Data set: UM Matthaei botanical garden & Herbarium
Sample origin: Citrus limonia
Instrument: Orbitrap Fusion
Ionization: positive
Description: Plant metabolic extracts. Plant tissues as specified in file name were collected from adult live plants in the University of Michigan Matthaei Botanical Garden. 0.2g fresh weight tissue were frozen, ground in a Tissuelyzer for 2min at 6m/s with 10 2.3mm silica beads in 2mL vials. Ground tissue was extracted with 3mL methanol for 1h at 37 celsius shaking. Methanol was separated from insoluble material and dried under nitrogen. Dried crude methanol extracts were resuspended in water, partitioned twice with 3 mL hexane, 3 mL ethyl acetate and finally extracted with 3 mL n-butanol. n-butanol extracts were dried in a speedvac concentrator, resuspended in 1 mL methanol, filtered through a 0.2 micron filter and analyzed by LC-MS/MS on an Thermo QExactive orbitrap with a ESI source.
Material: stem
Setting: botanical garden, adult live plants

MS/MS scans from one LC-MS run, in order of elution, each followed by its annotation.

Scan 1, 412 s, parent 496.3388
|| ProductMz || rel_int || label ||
|| 86.097 || 0.10 || C5H12N+ ||
|| 104.107 || 0.83 || C5H14NO+ ||
|| 125.062 || 0.03 ||  ||
|| 184.073 || 1.00 || C5H15NO4P+ ||
|| 268.850 || 0.03 ||  ||
|| 313.276 || 0.04 ||  ||
|| 337.790 || 0.04 ||  ||
|| 349.104 || 0.03 ||  ||
|| 428.489 || 0.03 ||  ||
|| 478.330 || 0.12 || C24H49NO6P+ ||
|| 496.338 || 0.29 || C24H51NO7P+ (precursor) ||
Identity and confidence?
Fragments are those of a lysophosphatidylcholine. Mass fits LPC 16:0, C24H50NO7P, as [M+H]+. The spectrum gives chain length, not branching or attachment site.

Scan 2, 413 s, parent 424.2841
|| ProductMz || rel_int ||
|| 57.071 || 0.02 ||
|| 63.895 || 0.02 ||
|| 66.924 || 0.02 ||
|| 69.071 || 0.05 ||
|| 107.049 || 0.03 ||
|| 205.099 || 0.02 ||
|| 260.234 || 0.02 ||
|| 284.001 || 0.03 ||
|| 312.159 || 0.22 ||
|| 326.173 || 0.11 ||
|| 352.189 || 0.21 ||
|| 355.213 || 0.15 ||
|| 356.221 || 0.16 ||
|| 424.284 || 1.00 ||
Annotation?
Not annotated.

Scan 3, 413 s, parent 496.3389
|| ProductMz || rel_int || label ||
|| 86.097 || 0.08 || C5H12N+ ||
|| 104.107 || 0.83 || C5H14NO+ ||
|| 159.850 || 0.02 ||  ||
|| 184.073 || 1.00 || C5H15NO4P+ ||
|| 275.273 || 0.03 ||  ||
|| 313.274 || 0.03 ||  ||
|| 315.301 || 0.03 ||  ||
|| 337.717 || 0.06 ||  ||
|| 337.752 || 0.03 ||  ||
|| 337.807 || 0.03 ||  ||
|| 478.328 || 0.10 || C24H49NO6P+ ||
|| 496.338 || 0.35 || C24H51NO7P+ (precursor) ||
What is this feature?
LPC 16:0, C24H50NO7P, [M+H]+; lysophosphatidylcholine by its class-specific fragments.

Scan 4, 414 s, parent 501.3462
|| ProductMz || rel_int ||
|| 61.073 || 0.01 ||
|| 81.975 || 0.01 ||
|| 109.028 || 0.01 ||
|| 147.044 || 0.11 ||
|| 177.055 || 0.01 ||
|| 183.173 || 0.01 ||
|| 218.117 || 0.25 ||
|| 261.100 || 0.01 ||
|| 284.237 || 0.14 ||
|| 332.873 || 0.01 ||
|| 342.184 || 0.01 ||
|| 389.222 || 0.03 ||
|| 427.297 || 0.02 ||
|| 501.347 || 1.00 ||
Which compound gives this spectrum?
No annotation.

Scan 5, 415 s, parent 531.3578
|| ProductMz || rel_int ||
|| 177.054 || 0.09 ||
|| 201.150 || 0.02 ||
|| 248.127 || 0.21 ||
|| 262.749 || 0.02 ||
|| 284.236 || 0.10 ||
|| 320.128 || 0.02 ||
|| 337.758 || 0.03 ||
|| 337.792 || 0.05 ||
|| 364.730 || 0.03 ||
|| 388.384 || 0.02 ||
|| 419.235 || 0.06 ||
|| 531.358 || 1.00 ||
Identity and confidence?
No annotation.

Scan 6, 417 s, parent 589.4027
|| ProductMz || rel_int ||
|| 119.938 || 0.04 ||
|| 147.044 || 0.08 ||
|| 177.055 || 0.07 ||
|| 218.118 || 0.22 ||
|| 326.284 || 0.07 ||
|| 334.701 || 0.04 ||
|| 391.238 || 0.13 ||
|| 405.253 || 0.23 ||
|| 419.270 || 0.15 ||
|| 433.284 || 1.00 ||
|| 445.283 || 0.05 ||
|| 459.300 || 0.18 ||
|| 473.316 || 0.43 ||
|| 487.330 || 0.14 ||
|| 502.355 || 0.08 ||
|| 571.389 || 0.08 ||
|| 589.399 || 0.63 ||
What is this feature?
Not annotated.

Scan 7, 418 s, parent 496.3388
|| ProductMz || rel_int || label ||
|| 61.981 || 0.02 ||  ||
|| 70.067 || 0.03 ||  ||
|| 86.097 || 0.06 || C5H12N+ ||
|| 104.107 || 0.71 || C5H14NO+ ||
|| 115.016 || 0.03 ||  ||
|| 124.007 || 0.03 ||  ||
|| 126.891 || 0.03 ||  ||
|| 183.864 || 0.03 ||  ||
|| 184.073 || 1.00 || C5H15NO4P+ ||
|| 275.273 || 0.03 ||  ||
|| 337.784 || 0.08 ||  ||
|| 478.330 || 0.08 || C24H49NO6P+ ||
|| 496.339 || 0.29 || C24H51NO7P+ (precursor) ||
Which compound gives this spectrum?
Fragments are those of a lysophosphatidylcholine. Mass fits LPC 16:0, C24H50NO7P, as [M+H]+.

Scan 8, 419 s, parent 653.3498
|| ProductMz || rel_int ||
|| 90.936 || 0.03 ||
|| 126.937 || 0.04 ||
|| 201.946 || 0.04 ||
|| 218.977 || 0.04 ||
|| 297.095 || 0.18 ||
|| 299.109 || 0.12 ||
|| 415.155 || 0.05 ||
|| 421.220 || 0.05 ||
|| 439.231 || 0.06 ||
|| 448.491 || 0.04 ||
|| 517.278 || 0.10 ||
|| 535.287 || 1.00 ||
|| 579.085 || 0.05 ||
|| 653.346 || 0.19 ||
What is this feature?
No annotation.

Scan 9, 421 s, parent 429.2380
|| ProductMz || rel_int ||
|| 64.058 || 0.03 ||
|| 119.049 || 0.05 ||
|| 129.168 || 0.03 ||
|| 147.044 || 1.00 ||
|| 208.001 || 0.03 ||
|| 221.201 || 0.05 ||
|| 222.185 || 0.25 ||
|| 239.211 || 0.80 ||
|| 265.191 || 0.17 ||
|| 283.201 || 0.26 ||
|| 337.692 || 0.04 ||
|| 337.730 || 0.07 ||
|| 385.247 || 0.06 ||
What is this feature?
Unknown.

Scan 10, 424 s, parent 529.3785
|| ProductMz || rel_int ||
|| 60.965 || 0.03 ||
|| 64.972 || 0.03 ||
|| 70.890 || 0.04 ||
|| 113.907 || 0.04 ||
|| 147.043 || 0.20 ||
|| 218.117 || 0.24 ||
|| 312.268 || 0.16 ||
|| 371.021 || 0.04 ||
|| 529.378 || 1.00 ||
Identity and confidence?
Unknown.

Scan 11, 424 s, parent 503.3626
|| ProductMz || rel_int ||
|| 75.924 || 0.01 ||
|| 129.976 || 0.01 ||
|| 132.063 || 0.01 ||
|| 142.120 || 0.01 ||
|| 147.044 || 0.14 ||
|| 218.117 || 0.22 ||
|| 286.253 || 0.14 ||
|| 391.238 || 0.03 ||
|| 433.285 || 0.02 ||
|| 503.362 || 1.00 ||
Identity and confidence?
Unknown.

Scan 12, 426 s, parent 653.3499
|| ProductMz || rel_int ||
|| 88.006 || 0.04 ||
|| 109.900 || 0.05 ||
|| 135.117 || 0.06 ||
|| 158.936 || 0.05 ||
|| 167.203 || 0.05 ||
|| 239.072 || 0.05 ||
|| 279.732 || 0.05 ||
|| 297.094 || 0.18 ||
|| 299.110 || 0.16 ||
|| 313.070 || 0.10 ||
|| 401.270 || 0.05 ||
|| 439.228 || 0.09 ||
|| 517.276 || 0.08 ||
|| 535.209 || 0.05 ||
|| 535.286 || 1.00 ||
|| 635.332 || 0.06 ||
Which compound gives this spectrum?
No annotation.

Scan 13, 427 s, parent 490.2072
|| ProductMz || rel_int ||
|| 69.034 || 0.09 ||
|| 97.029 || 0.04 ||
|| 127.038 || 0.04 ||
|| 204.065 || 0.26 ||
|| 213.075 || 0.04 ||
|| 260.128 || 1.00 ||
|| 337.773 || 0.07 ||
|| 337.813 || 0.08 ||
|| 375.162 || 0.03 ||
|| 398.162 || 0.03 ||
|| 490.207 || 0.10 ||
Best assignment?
No confident match or formula.

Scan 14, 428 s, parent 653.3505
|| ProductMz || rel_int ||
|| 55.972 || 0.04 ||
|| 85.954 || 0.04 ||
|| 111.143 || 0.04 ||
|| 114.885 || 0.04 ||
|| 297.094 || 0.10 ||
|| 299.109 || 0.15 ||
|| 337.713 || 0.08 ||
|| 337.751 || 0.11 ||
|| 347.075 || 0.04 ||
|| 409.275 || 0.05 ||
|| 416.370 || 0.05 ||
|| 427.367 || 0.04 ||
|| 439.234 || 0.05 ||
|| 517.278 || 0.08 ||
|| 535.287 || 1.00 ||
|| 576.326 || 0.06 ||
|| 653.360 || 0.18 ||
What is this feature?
No annotation.

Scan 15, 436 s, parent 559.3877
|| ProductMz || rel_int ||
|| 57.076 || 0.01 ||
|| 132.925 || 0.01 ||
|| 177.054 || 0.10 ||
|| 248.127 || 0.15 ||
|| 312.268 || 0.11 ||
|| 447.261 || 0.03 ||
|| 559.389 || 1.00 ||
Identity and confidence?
Unknown.

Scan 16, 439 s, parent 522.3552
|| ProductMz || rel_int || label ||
|| 60.081 || 0.02 ||  ||
|| 86.097 || 0.07 || C5H12N+ ||
|| 104.107 || 0.79 || C5H14NO+ ||
|| 124.999 || 0.01 ||  ||
|| 184.073 || 1.00 || C5H15NO4P+ ||
|| 258.109 || 0.02 ||  ||
|| 339.290 || 0.03 ||  ||
|| 445.273 || 0.01 ||  ||
|| 504.344 || 0.10 || C26H51NO6P+ ||
|| 522.354 || 0.28 || C26H53NO7P+ (precursor) ||
Identity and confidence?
Level 3: LPC 18:1 | C26H52NO7P | [M+H]+.

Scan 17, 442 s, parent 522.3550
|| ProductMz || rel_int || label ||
|| 60.081 || 0.03 ||  ||
|| 86.097 || 0.08 || C5H12N+ ||
|| 104.107 || 0.79 || C5H14NO+ ||
|| 125.000 || 0.01 ||  ||
|| 184.073 || 1.00 || C5H15NO4P+ ||
|| 258.110 || 0.02 ||  ||
|| 339.289 || 0.03 ||  ||
|| 504.344 || 0.09 ||  ||
|| 522.354 || 0.27 || C26H53NO7P+ (precursor) ||
Which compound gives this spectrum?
Fragments are those of a lysophosphatidylcholine. Mass fits LPC 18:1, C26H52NO7P, as [M+H]+. Double-bond position and branching are not determined.

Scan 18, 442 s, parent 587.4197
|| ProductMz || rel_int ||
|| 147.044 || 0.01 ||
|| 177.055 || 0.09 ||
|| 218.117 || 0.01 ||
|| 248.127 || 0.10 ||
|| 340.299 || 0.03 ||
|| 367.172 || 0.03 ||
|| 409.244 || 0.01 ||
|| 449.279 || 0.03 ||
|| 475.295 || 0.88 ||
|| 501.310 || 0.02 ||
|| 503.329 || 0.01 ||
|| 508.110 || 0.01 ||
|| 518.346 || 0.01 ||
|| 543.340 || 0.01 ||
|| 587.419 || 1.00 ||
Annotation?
Unknown.

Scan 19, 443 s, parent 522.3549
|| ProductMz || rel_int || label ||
|| 60.081 || 0.02 ||  ||
|| 86.097 || 0.08 || C5H12N+ ||
|| 104.107 || 0.79 || C5H14NO+ ||
|| 125.000 || 0.02 ||  ||
|| 184.073 || 1.00 || C5H15NO4P+ ||
|| 258.110 || 0.02 ||  ||
|| 339.289 || 0.03 ||  ||
|| 504.344 || 0.10 || C26H51NO6P+ ||
|| 522.354 || 0.29 || C26H53NO7P+ (precursor) ||
Best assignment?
LPC 18:1, C26H52NO7P, [M+H]+; lysophosphatidylcholine by its class-specific fragments. Double-bond position and branching are not determined.

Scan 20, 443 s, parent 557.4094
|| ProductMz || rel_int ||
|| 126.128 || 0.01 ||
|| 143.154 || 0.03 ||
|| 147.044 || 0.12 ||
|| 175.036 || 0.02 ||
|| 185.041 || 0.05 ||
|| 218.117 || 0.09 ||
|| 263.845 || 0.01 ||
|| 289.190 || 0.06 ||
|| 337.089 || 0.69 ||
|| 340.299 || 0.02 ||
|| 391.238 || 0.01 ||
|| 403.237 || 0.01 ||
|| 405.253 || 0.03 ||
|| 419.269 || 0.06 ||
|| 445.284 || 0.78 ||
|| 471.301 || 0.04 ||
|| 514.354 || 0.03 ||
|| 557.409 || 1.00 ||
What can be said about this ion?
Unassigned.

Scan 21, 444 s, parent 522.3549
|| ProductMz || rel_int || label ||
|| 60.081 || 0.02 ||  ||
|| 86.097 || 0.07 || C5H12N+ ||
|| 104.107 || 0.77 || C5H14NO+ ||
|| 125.000 || 0.02 ||  ||
|| 184.073 || 1.00 || C5H15NO4P+ ||
|| 258.111 || 0.02 ||  ||
|| 339.289 || 0.02 ||  ||
|| 504.344 || 0.11 || C26H51NO6P+ ||
|| 522.354 || 0.29 || C26H53NO7P+ (precursor) ||
What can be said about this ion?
LPC 18:1, C26H52NO7P, [M+H]+; lysophosphatidylcholine by its class-specific fragments.

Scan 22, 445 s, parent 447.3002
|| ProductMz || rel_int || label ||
|| 130.065 || 0.63 || C9H8N+ ||
|| 146.060 || 0.04 || C9H8NO+ ||
|| 188.070 || 0.17 || C11H10NO2+ ||
|| 188.143 || 0.03 || C13H18N+ ||
|| 192.175 || 0.02 ||  ||
|| 217.182 || 0.02 ||  ||
|| 243.210 || 0.02 ||  ||
|| 249.172 || 0.03 ||  ||
|| 250.180 || 0.03 || C15H24NO2+ ||
|| 260.237 || 0.44 || C18H30N+ ||
|| 272.237 || 0.09 || C19H30N+ ||
|| 318.242 || 0.27 || C20H32NO2+ ||
|| 335.174 || 0.04 ||  ||
|| 349.191 || 0.02 ||  ||
|| 375.206 || 0.15 || C24H27N2O2+ ||
|| 378.229 || 0.02 ||  ||
|| 404.245 || 0.04 ||  ||
|| 447.300 || 1.00 || C29H39N2O2+ (precursor) ||
Best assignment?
The ion is C29H39N2O2+.

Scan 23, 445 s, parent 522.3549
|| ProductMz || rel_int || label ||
|| 60.081 || 0.03 ||  ||
|| 86.097 || 0.08 || C5H12N+ ||
|| 104.107 || 0.78 || C5H14NO+ ||
|| 124.999 || 0.02 ||  ||
|| 184.073 || 1.00 || C5H15NO4P+ ||
|| 258.110 || 0.03 ||  ||
|| 339.288 || 0.03 ||  ||
|| 445.271 || 0.01 ||  ||
|| 504.344 || 0.10 ||  ||
|| 522.354 || 0.28 || C26H53NO7P+ (precursor) ||
What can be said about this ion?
lysophosphatidylcholine; LPC 18:1; C26H52NO7P; [M+H]+. The chain is known only by its carbons and double bonds.

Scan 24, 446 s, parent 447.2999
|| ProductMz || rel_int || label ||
|| 69.070 || 0.02 || C5H9+ ||
|| 130.065 || 0.29 || C9H8N+ ||
|| 144.080 || 0.03 || C10H10N+ ||
|| 146.060 || 0.06 || C9H8NO+ ||
|| 188.070 || 0.19 || C11H10NO2+ ||
|| 191.166 || 0.02 ||  ||
|| 206.117 || 0.02 ||  ||
|| 243.210 || 0.02 || C18H27+ ||
|| 248.164 || 0.06 || C15H22NO2+ ||
|| 249.172 || 0.04 ||  ||
|| 260.237 || 0.46 || C18H30N+ ||
|| 272.237 || 0.03 || C19H30N+ ||
|| 318.242 || 0.17 || C20H32NO2+ ||
|| 335.174 || 0.02 ||  ||
|| 375.205 || 0.07 ||  ||
|| 378.228 || 0.04 ||  ||
|| 404.244 || 0.03 ||  ||
|| 447.300 || 1.00 || C29H39N2O2+ (precursor) ||
Identity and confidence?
The ion is C29H39N2O2+.

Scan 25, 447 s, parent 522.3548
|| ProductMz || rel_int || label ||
|| 60.081 || 0.02 ||  ||
|| 86.097 || 0.08 || C5H12N+ ||
|| 104.107 || 0.72 || C5H14NO+ ||
|| 124.999 || 0.02 ||  ||
|| 184.073 || 1.00 || C5H15NO4P+ ||
|| 258.109 || 0.02 ||  ||
|| 339.288 || 0.03 ||  ||
|| 445.269 || 0.01 ||  ||
|| 504.343 || 0.09 ||  ||
|| 522.351 || 0.25 || C26H53NO7P+ (precursor) ||
Identity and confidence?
[M+H]+ of LPC 18:1, C26H52NO7P (rule-based lipid annotation).

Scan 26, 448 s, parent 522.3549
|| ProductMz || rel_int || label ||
|| 60.082 || 0.02 ||  ||
|| 86.097 || 0.07 || C5H12N+ ||
|| 104.107 || 0.75 || C5H14NO+ ||
|| 125.000 || 0.01 ||  ||
|| 184.073 || 1.00 || C5H15NO4P+ ||
|| 258.110 || 0.02 ||  ||
|| 339.289 || 0.02 ||  ||
|| 504.344 || 0.10 || C26H51NO6P+ ||
|| 522.353 || 0.26 || C26H53NO7P+ (precursor) ||
Annotation?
Level 3: LPC 18:1 | C26H52NO7P | [M+H]+. The chain is known only by its carbons and double bonds.

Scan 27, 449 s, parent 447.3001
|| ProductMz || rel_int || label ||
|| 69.070 || 0.03 || C5H9+ ||
|| 130.065 || 0.18 || C9H8N+ ||
|| 144.081 || 0.05 || C10H10N+ ||
|| 145.101 || 0.03 || C11H13+ ||
|| 146.060 || 0.09 || C9H8NO+ ||
|| 159.117 || 0.03 || C12H15+ ||
|| 187.148 || 0.03 || C14H19+ ||
|| 188.070 || 0.32 || C11H10NO2+ ||
|| 189.163 || 0.02 || C14H21+ ||
|| 190.159 || 0.02 || C13H20N+ ||
|| 201.163 || 0.03 || C15H21+ ||
|| 243.210 || 0.07 || C18H27+ ||
|| 245.226 || 0.02 || C18H29+ ||
|| 259.229 || 0.02 ||  ||
|| 260.237 || 0.49 || C18H30N+ ||
|| 318.242 || 0.11 || C20H32NO2+ ||
|| 319.145 || 0.04 || C20H19N2O2+ ||
|| 447.300 || 1.00 || C29H39N2O2+ (precursor) ||
Identity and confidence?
The ion is C29H39N2O2+.

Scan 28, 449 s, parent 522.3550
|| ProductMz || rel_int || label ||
|| 60.081 || 0.02 ||  ||
|| 86.097 || 0.09 || C5H12N+ ||
|| 104.107 || 0.77 || C5H14NO+ ||
|| 125.000 || 0.01 ||  ||
|| 184.073 || 1.00 || C5H15NO4P+ ||
|| 258.110 || 0.02 ||  ||
|| 337.273 || 0.02 ||  ||
|| 339.288 || 0.02 ||  ||
|| 504.345 || 0.08 || C26H51NO6P+ ||
|| 522.354 || 0.27 || C26H53NO7P+ (precursor) ||
Identity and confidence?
Level 3: LPC 18:1 | C26H52NO7P | [M+H]+. Double-bond position and branching are not determined.

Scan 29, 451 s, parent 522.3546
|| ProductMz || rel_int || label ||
|| 60.081 || 0.02 ||  ||
|| 86.097 || 0.06 || C5H12N+ ||
|| 95.086 || 0.01 ||  ||
|| 104.107 || 0.71 || C5H14NO+ ||
|| 125.000 || 0.02 ||  ||
|| 184.073 || 1.00 || C5H15NO4P+ ||
|| 258.111 || 0.02 ||  ||
|| 322.328 || 0.01 ||  ||
|| 337.272 || 0.06 ||  ||
|| 339.289 || 0.01 ||  ||
|| 500.500 || 0.01 ||  ||
|| 504.342 || 0.09 ||  ||
|| 522.353 || 0.28 || C26H53NO7P+ (precursor) ||
What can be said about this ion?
LPC 18:1, C26H52NO7P, [M+H]+; lysophosphatidylcholine by its class-specific fragments. Double-bond position and branching are not determined.
